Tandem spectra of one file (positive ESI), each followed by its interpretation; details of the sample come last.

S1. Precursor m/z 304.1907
83.050 / 24 C5H7O+
122.081 / 2
137.096 / 10 C9H13O+ loss of C9H13NO2
149.060 / 45 C9H9O2+ loss of C9H17NO
151.075 / 2
177.091 / 3
189.091 / 3
203.070 / 2
203.106 / 10 C13H15O2+ loss of C5H11NO
205.122 / 5 C13H17O2+ loss of C5H9NO
231.101 / 5 C14H15O3+ loss of C4H11N
245.153 / 16 C16H21O2+ loss of C2H5NO
287.164 / 100 C18H23O3+ loss of NH3
ID: Composition C18H26NO3+; not identified further. (p = 1.00). Elutes at 9.2 min.

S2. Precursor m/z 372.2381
97.065 / 20 C6H9O+
113.060 / 2
129.091 / 100 C7H13O2+
157.086 / 21 C8H13O3+
179.107 / 2
217.122 / 3
245.153 / 3
273.148 / 30 C17H21O3+ loss of C2H13NO3
291.159 / 7 C17H23O4+ loss of C2H11NO2
323.185 / 22 C18H27O5+ loss of CH7NO
337.201 / 2
355.211 / 3
ID: Composition C19H34NO6+; not identified further. (p = 0.97). Elutes at 9.2 min.

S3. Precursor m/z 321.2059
83.050 / 9 C5H7O+
105.070 / 10 C8H9+
107.086 / 8 C8H11+
119.086 / 11 C9H11+
133.101 / 23
137.096 / 9 C9H13O+ loss of C10H16O3
145.101 / 10
147.117 / 36 C11H15+ loss of C8H14O4
149.096 / 8
161.096 / 11 C11H13O+ loss of C8H16O3
167.106 / 100 C10H15O2+ loss of C9H14O2
171.116 / 11 C13H15+ loss of C6H14O4
175.148 / 9 C13H19+ loss of C6H10O4
201.127 / 10 C14H17O+ loss of C5H12O3
203.143 / 17 C14H19O+ loss of C5H10O3
219.138 / 9 C14H19O2+ loss of C5H10O2
221.153 / 43 C14H21O2+ loss of C5H8O2
229.122 / 9
245.153 / 10 C16H21O2+ loss of C3H8O2
257.189 / 10 C18H25O+ loss of CH2O2 + H2O
285.184 / 16 C19H25O2+ loss of 2 H2O
303.195 / 12 C19H27O3+ loss of H2O
ID: Likely formula C19H28O4 ([M+H]+, ion C19H29O4+). (p = 0.85). Elutes at 9.3 min.

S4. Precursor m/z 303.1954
105.070 / 26 C8H9+ loss of C11H18O3
119.086 / 38 C9H11+ loss of C10H16O3
121.101 / 25
133.101 / 26
137.096 / 61 C9H13O+ loss of C10H14O2
145.101 / 89
149.096 / 41
153.091 / 29 C9H13O2+ loss of C10H14O
161.096 / 31 C11H13O+ loss of C8H14O2
171.117 / 51 C13H15+ loss of C6H12O3
173.096 / 40 C12H13O+ loss of C7H14O2
173.132 / 49 C13H17+ loss of C6H10O3
189.127 / 37 C13H17O+ loss of C6H10O2
201.127 / 79 C14H17O+ loss of C5H10O2
211.148 / 27 C16H19+ loss of C3H8O3
219.138 / 100 C14H19O2+ loss of C5H8O
229.122 / 74 C15H17O2+ loss of C4H10O
229.158 / 33
245.153 / 30 C16H21O2+ loss of C3H6O
257.190 / 54 C18H25O+ loss of CH2O2
285.185 / 85 C19H25O2+ loss of H2O
303.195 / 92 C19H27O3+ precursor
ID: Composition C19H27O3+; not identified further. (p = 1.00). Elutes at 9.3 min.

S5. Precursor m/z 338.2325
105.070 / 14 C8H9+
119.086 / 12 C9H11+
133.101 / 36
137.096 / 17 C9H13O+
145.101 / 16
147.117 / 49 C11H15+ loss of C8H17NO4
161.096 / 23 C11H13O+ loss of C8H19NO3
165.091 / 14 C10H13O2+ loss of C9H19NO2
167.106 / 26 C10H15O2+ loss of C9H17NO2
171.117 / 17 C13H15+ loss of C6H17NO4
175.148 / 14 C13H19+ loss of C6H13NO4
201.127 / 20
203.143 / 24 C14H19O+ loss of C5H13NO3
219.138 / 31 C14H19O2+ loss of C5H13NO2
221.153 / 100 C14H21O2+ loss of C5H11NO2
227.143 / 13 C16H19O+ loss of C3H13NO3
229.122 / 32
245.153 / 21 C16H21O2+ loss of C3H11NO2
247.132 / 12
257.189 / 24 C18H25O+ loss of CH7NO3
285.184 / 56 C19H25O2+ loss of 2 H2O + NH3
303.195 / 74 C19H27O3+ loss of H2O + NH3
ID: Composition C19H32NO4+; not identified further. (p = 1.00). Elutes at 9.3 min.

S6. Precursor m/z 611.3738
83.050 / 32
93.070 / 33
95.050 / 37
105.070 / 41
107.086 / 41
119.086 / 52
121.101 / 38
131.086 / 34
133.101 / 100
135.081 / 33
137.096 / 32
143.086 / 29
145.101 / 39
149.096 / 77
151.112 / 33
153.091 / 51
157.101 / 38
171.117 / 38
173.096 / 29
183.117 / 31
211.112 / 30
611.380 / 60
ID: No confident match or formula. Elutes at 9.2 min.

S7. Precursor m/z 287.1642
83.050 / 57 C5H7O+
107.049 / 5 C7H7O+ loss of C11H16O2
109.101 / 4
121.065 / 3
135.080 / 2
137.096 / 20 C9H13O+ loss of C9H10O2
149.059 / 100 C9H9O2+ loss of C9H14O
151.075 / 4
161.096 / 3
165.091 / 4
177.091 / 8 C11H13O2+ loss of C7H10O
189.091 / 8 C12H13O2+ loss of C6H10O
191.070 / 2
191.106 / 3
203.070 / 5 C12H11O3+ loss of C6H12
203.106 / 19 C13H15O2+ loss of C5H8O
205.122 / 9 C13H17O2+ loss of C5H6O
229.122 / 3
231.101 / 9 C14H15O3+ loss of C4H8
245.153 / 22 C16H21O2+ loss of C2H2O
269.153 / 2
287.164 / 65 C18H23O3+ precursor
ID: Composition C18H23O3+; not identified further. (p = 1.00). Elutes at 9.2 min.

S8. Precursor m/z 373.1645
83.050 / 66 C5H7O+
95.049 / 56 C6H7O+
105.070 / 37 C8H9+
123.044 / 87 C7H7O2+
145.101 / 99
147.080 / 42 C10H11O+
149.096 / 63
157.101 / 72 C12H13+
159.080 / 48 C11H11O+
159.117 / 38 C12H15+
173.096 / 71 C12H13O+
175.111 / 50 C12H15O+ loss of C9H10O5
187.111 / 56 C13H15O+ loss of C8H10O5
189.054 / 40 C11H9O3+ loss of C10H16O3
189.127 / 75 C13H17O+ loss of C8H8O5
205.122 / 93 C13H17O2+ loss of C8H8O4
215.070 / 64 C13H11O3+ loss of C8H14O3
225.127 / 46 C16H17O+ loss of C5H8O5
289.107 / 63 C16H17O5+ loss of C5H8O
299.127 / 100 C18H19O4+ loss of C3H6O2
341.210 / 67
373.163 / 47 C21H25O6+ precursor
ID: Tentative composition C21H25O6+. (p = 0.82). Elutes at 9.2 min.

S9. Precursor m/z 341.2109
83.050 / 12 C5H7O+
107.086 / 18 C8H11+
145.101 / 14
149.096 / 16
155.085 / 13 C12H11+ loss of C10H18O3
157.101 / 14 C12H13+ loss of C10H16O3
173.096 / 19 C12H13O+ loss of C10H16O2
183.117 / 11 C14H15+ loss of C8H14O3
187.112 / 18 C13H15O+ loss of C9H14O2
197.132 / 12 C15H17+ loss of C7H12O3
207.117 / 13 C16H15+ loss of C6H14O3
209.133 / 23 C16H17+ loss of C6H12O3
211.112 / 14 C15H15O+ loss of C7H14O2
223.113 / 11
223.148 / 35 C17H19+ loss of C5H10O3
225.091 / 21 C15H13O2+ loss of C7H16O
225.127 / 18 C16H17O+ loss of C6H12O2
225.163 / 14 C17H21+ loss of C5H8O3
251.143 / 52 C18H19O+ loss of C4H10O2
283.169 / 17 C19H23O2+ loss of C3H6O
309.185 / 21 C21H25O2+ loss of CH4O
341.211 / 100 C22H29O3+ precursor
ID: Composition C22H29O3+; not identified further. (p = 1.00). Elutes at 9.4 min.

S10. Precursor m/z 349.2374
81.070 / 62 C6H9+
83.050 / 62 C5H7O+
91.055 / 59 C7H7+
93.070 / 56 C7H9+
95.086 / 71 C7H11+
105.070 / 54 C8H9+
107.086 / 61 C8H11+
109.101 / 61 C8H13+
117.070 / 55 C9H9+
119.086 / 73 C9H11+
131.085 / 69 C10H11+
133.101 / 52
135.080 / 60
145.101 / 60
157.101 / 51 C12H13+ loss of C9H20O4
167.070 / 100 C9H11O3+ loss of C12H22O
171.117 / 50 C13H15+ loss of C8H18O4
183.117 / 49 C14H15+ loss of C7H18O4
217.122 / 62 C14H17O2+ loss of C7H16O2
281.190 / 69 C20H25O+ loss of CH8O3
299.200 / 71 C20H27O2+ loss of CH6O2
313.216 / 55 C21H29O2+ loss of 2 H2O
ID: Likely formula C21H32O4 ([M+H]+, ion C21H33O4+). (p = 0.71). Elutes at 9.4 min.

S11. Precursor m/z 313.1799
81.070 / 52 C6H9+
83.050 / 20 C5H7O+
95.050 / 33 C6H7O+
105.070 / 25 C8H9+
107.086 / 24 C8H11+
109.065 / 47 C7H9O+
111.081 / 20 C7H11O+
119.086 / 25 C9H11+ loss of C11H14O3
127.075 / 22 C7H11O2+ loss of C13H14O
133.065 / 19 C9H9O+ loss of C11H16O2
135.080 / 24
147.080 / 24 C10H11O+ loss of C10H14O2
149.060 / 19 C9H9O2+ loss of C11H16O
149.096 / 23
157.101 / 21 C12H13+ loss of C8H12O3
161.096 / 37 C11H13O+ loss of C9H12O2
175.075 / 25 C11H11O2+ loss of C9H14O
211.112 / 21 C15H15O+ loss of C5H10O2
217.122 / 24 C14H17O2+ loss of C6H8O
257.117 / 100 C16H17O3+ loss of C4H8
295.169 / 29 C20H23O2+ loss of H2O
313.179 / 76 C20H25O3+ precursor
ID: Composition C20H25O3+; not identified further. (p = 1.00). Elutes at 9.1 min.

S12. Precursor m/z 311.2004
93.070 / 14 C7H9+
95.050 / 42 C6H7O+
105.070 / 11 C8H9+
119.086 / 13 C9H11+ loss of C12H16O2
121.101 / 27
143.085 / 14 C11H11+ loss of C10H16O2
145.101 / 16
157.101 / 16 C12H13+ loss of C9H14O2
171.117 / 17 C13H15+ loss of C8H12O2
181.101 / 11 C14H13+ loss of C7H14O2
183.117 / 14 C14H15+ loss of C7H12O2
194.109 / 11 C15H14+•
195.117 / 15 C15H15+ loss of C6H12O2
209.132 / 26 C16H17+ loss of C5H10O2
211.112 / 18 C15H15O+ loss of C6H12O
211.148 / 17 C16H19+ loss of C5H8O2
213.127 / 14 C15H17O+ loss of C6H10O
227.143 / 12 C16H19O+ loss of C5H8O
237.127 / 43 C17H17O+ loss of C4H10O
252.150 / 20 C18H20O+•
293.189 / 39 C21H25O+ loss of H2O
311.200 / 100 C21H27O2+ precursor
ID: Composition C21H27O2+; not identified further. (p = 1.00). Elutes at 9.2 min.

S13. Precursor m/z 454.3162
75.045 / 100 C3H7O2+
107.086 / 24 C8H11+
121.101 / 15
125.096 / 18 C8H13O+
155.085 / 15 C12H11+
157.101 / 20 C12H13+
167.107 / 38 C10H15O2+
173.096 / 39 C12H13O+
183.117 / 16 C14H15+
185.096 / 20 C13H13O+
187.112 / 24 C13H15O+
209.132 / 30 C16H17+
211.112 / 15 C15H15O+
215.107 / 14 C14H15O2+
223.148 / 37 C17H19+
225.127 / 18 C16H17O+
241.159 / 13 C17H21O+
251.143 / 47
289.180 / 13
299.200 / 13
309.185 / 34
341.211 / 83 C22H29O3+ loss of C3H15NO3
ID: Likely formula C25H40O6 ([M+NH4]+, ion C25H44NO6+). (p = 0.95). Elutes at 9.4 min.

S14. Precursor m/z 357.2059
83.050 / 25 C5H7O+
101.060 / 36 C5H9O2+
105.070 / 16 C8H9+
111.081 / 16 C7H11O+
121.101 / 19
135.080 / 19
137.096 / 25 C9H13O+
149.096 / 35
161.096 / 26 C11H13O+ loss of C11H16O3
163.112 / 20 C11H15O+ loss of C11H14O3
165.091 / 19 C10H13O2+ loss of C12H16O2
173.096 / 17 C12H13O+ loss of C10H16O3
187.112 / 17 C13H15O+ loss of C9H14O3
199.112 / 17 C14H15O+ loss of C8H14O3
223.112 / 22 C16H15O+ loss of C6H14O3
265.158 / 30 C19H21O+ loss of C3H8O3
283.169 / 22 C19H23O2+ loss of C3H6O2
307.169 / 23 C21H23O2+ loss of CH6O2
313.179 / 17 C20H25O3+ loss of C2H4O
325.180 / 41 C21H25O3+ loss of CH4O
339.195 / 20 C22H27O3+ loss of H2O
357.206 / 100 C22H29O4+ precursor
ID: Composition C22H29O4+; not identified further. (p = 1.00). Elutes at 9.4 min.

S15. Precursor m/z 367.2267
93.070 / 14 C7H9+
95.050 / 17 C6H7O+
105.070 / 12 C8H9+
107.086 / 37 C8H11+
119.086 / 9 C9H11+
121.101 / 9
133.101 / 41
135.117 / 43 C10H15+
143.085 / 32 C11H11+
145.101 / 29
151.075 / 8 C9H11O2+
159.080 / 10 C11H11O+
161.096 / 43 C11H13O+
171.117 / 9 C13H15+ loss of C11H16O3
179.107 / 82 C11H15O2+ loss of C13H16O
187.112 / 40 C13H15O+ loss of C11H16O2
197.117 / 33 C11H17O3+ loss of C13H14
207.117 / 9 C16H15+ loss of C8H16O3
211.112 / 12 C15H15O+ loss of C9H16O2
227.106 / 11 C15H15O2+ loss of C9H16O
229.122 / 11 C15H17O2+ loss of C9H14O
367.227 / 100 C24H31O3+ precursor
ID: Composition C24H31O3+; not identified further. (p = 1.00). Elutes at 9.4 min.

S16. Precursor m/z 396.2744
85.065 / 11 C5H9O+
91.055 / 11 C7H7+
107.086 / 87 C8H11+
111.081 / 17 C7H11O+
119.086 / 17 C9H11+
125.096 / 17 C8H13O+
131.085 / 100 C10H11+
135.080 / 13
147.080 / 12 C10H11O+
149.096 / 69
150.104 / 29 C10H14O+•
153.091 / 31 C9H13O2+
157.101 / 13 C12H13+
161.096 / 12 C11H13O+
163.112 / 60 C11H15O+
167.106 / 78 C10H15O2+
171.117 / 20 C13H15+
181.122 / 17 C11H17O2+
199.112 / 21 C14H15O+ loss of C8H23NO4
205.122 / 13 C13H17O2+ loss of C9H21NO3
283.169 / 21 C19H23O2+ loss of C3H15NO3
315.195 / 71 C20H27O3+ loss of C2H11NO2
ID: Composition C22H38NO5+; not identified further. (p = 1.00). Elutes at 9.3 min.

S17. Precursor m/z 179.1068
91.055 / 8 C7H7+ loss of C4H8O2
93.070 / 2 C7H9+ loss of C4H6O2
95.050 / 8 C6H7O+ loss of C5H8O
95.086 / 2 C7H11+ loss of C4H4O2
105.070 / 6 C8H9+ loss of C3H6O2
107.086 / 2 C8H11+ loss of C3H4O2
109.065 / 3 C7H9O+ loss of C4H6O
109.101 / 2 C8H13+ loss of C3H2O2
117.070 / 2 C9H9+ loss of C2H6O2
119.086 / 16 C9H11+ loss of C2H4O2
121.065 / 2 C8H9O+ loss of C3H6O
121.101 / 2
123.081 / 2
133.065 / 5 C9H9O+ loss of C2H6O
133.101 / 6
137.096 / 5 C9H13O+ loss of C2H2O
147.080 / 6 C10H11O+ loss of CH4O
151.075 / 22 C9H11O2+ loss of C2H4
151.111 / 2 C10H15O+ loss of CO
161.060 / 2
161.096 / 5 C11H13O+ loss of H2O
179.107 / 100 C11H15O2+ precursor
ID: Composition C11H15O2+; not identified further. (p = 1.00). Elutes at 9.2 min.

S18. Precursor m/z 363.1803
83.050 / 7 C5H7O+
109.065 / 7 C7H9O+
135.080 / 8
136.088 / 11 C9H12O+•
149.096 / 9
177.091 / 11 C11H13O2+ loss of C9H14O4
189.091 / 7 C12H13O2+ loss of C8H14O4
189.127 / 11 C13H17O+ loss of C7H10O5
191.070 / 10 C11H11O3+ loss of C9H16O3
191.106 / 7 C12H15O2+ loss of C8H12O4
217.122 / 100 C14H17O2+ loss of C6H10O4
218.130 / 15 C14H18O2+•
225.127 / 7 C16H17O+ loss of C4H10O5
229.086 / 11 C14H13O3+ loss of C6H14O3
231.101 / 11 C14H15O3+ loss of C6H12O3
243.138 / 11 C16H19O2+ loss of C4H8O4
259.096 / 21 C15H15O4+ loss of C5H12O2
271.133 / 10 C17H19O3+ loss of C3H8O3
285.148 / 23 C18H21O3+ loss of C2H6O3
303.159 / 53 C18H23O4+ loss of C2H4O2
313.143 / 13 C19H21O4+ loss of CH6O2
331.154 / 32 C19H23O5+ loss of CH4O
ID: Likely formula C20H26O6 ([M+H]+, ion C20H27O6+). (p = 0.98). Elutes at 9.3 min.

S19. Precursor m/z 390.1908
83.050 / 2
139.075 / 7 C8H11O2+
151.075 / 2
151.112 / 2
175.075 / 2
209.132 / 3
211.075 / 6 C14H11O2+ loss of C7H17NO4
213.091 / 5 C14H13O2+ loss of C7H15NO4
225.092 / 3
225.127 / 6 C16H17O+ loss of C5H11NO5
229.086 / 2
243.101 / 14 C15H15O3+ loss of C6H13NO3
253.122 / 41 C17H17O2+ loss of C4H11NO4
267.138 / 5 C18H19O2+ loss of C3H9NO4
269.117 / 2
285.148 / 73 C18H21O3+ loss of C3H7NO3
295.133 / 5 C19H19O3+ loss of C2H9NO3
308.172 / 3
327.159 / 100 C20H23O4+ loss of CH5NO2
345.169 / 40 C20H25O5+ loss of CH3NO
358.208 / 2
373.164 / 17 C21H25O6+ loss of NH3
ID: Likely formula C21H24O6 ([M+NH4]+, ion C21H28NO6+). (p = 0.97). Elutes at 9.4 min.

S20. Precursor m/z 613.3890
93.070 / 35 C7H9+
95.086 / 27 C7H11+
105.070 / 33 C8H9+
107.086 / 44 C8H11+
111.081 / 31 C7H11O+
119.086 / 55 C9H11+
121.101 / 49
133.101 / 100
135.117 / 40 C10H15+
137.096 / 31 C9H13O+
145.101 / 50
149.096 / 46
153.091 / 48 C9H13O2+
157.101 / 40 C12H13+
159.080 / 37 C11H11O+
159.117 / 35 C12H15+
171.117 / 44 C13H15+
173.132 / 44 C13H17+
183.117 / 36 C14H15+
197.132 / 28 C15H17+
205.122 / 28 C13H17O2+
613.395 / 39 C40H53O5+ precursor
ID: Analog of Astaxanthin (CC(C=CC=C(C)C=CC1C(C)C(=O)C(=O)CC1(C)C)=CC=CC=C(C)C=CC=C(C)C=CC1C(C)C(=O)C(=O)CC1(C)C); mass difference +15.9949, +O. Formula C40H52O5, [M+H]+. Treat the relationship as a lead only. Elutes at 9.3 min.

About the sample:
Source given for the study: Bacillariophyta
Instrument: Q Exactive
Preparation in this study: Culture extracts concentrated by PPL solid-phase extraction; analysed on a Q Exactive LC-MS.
Sample metadata: extract: PPL solid-phase extraction
Project: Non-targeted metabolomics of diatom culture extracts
